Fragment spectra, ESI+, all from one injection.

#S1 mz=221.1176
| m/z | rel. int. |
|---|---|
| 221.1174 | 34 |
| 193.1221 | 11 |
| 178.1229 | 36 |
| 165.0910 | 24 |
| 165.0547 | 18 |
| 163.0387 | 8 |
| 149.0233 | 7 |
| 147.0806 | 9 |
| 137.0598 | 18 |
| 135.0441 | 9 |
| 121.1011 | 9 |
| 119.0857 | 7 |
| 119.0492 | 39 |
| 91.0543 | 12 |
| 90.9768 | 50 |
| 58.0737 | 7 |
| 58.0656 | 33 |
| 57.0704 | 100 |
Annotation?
Ion formula C13H17O3+; adduct and structure open. Confidence 0.93. It comes off at 5.1 min.
Ranked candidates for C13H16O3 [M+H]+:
- pibecarb, CC(C)(C)C(=O)OCC(=O)c1ccccc1 0.15
- CC(C)CC(=O)OC=Cc1ccc(O)cc1 (in silico) 0.04
- 1-(3,4-dihydroxyphenyl)-4,4-dimethylpent-1-en-3-one, CC(C)(C)C(=O)C=Cc1ccc(O)c(O)c1 0.03
- something else 0.78
Peak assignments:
- 57.0704: C4H9+
- 91.0543: C7H7+
- 119.0492: C8H7O+
- 119.0857: C9H11+
- 121.1011: C9H13+
- 135.0441: C8H7O2+ (C5H10O lost)
- 137.0598: C8H9O2+ (C5H8O lost)
- 147.0806: C10H11O+ (C3H6O2 lost)
- 149.0233: C8H5O3+ (C5H12 lost)
- 163.0387: C9H7O3+ (C4H10 lost)
- 165.0547: C9H9O3+ (C4H8 lost)
- 165.0910: C10H13O2+ (C3H4O lost)
- 193.1221: C12H17O2+ (CO lost)
- 221.1174: precursor

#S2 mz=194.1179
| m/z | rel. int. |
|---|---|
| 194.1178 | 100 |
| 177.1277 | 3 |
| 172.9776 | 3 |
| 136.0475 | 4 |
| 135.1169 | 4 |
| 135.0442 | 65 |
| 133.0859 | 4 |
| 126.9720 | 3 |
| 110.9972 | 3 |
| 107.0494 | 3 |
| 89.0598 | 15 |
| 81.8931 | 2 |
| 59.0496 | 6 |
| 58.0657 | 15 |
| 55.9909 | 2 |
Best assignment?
Ion formula C11H16NO2+; adduct and structure open. Confidence 1.00. It comes off at 5.2 min.
Ranked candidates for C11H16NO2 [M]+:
- (4-carboxyphenyl)methyl-trimethylazanium, C[N+](C)(C)Cc1ccc(C(=O)O)cc1 0.15
- something else 0.85
Peak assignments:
- 58.0657: C3H8N+
- 59.0496: C3H7O+
- 107.0494: C7H7O+ (C4H9NO lost)
- 135.0442: C8H7O2+ (C3H9N lost)
- 135.1169: C10H15+ (CHNO2 lost)
- 194.1178: precursor

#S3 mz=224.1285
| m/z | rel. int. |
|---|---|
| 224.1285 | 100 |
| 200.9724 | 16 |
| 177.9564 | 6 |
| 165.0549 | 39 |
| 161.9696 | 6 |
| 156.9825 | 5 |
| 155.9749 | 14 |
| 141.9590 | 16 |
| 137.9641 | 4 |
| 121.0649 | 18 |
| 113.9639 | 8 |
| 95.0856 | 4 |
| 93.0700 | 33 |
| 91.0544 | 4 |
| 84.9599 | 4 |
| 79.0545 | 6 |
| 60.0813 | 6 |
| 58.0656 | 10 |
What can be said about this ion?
Ion formula C12H18NO3+; adduct and structure open. Confidence 1.00. It comes off at 5.2 min.
Peak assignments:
- 58.0656: C3H8N+
- 60.0813: C3H10N+
- 79.0545: C6H7+
- 91.0544: C7H7+
- 93.0700: C7H9+
- 95.0856: C7H11+
- 121.0649: C8H9O+
- 165.0549: C9H9O3+ (C3H9N lost)
- 224.1285: precursor

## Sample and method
Source: Homo sapiens
Instrument: Q Exactive
Material: human milk
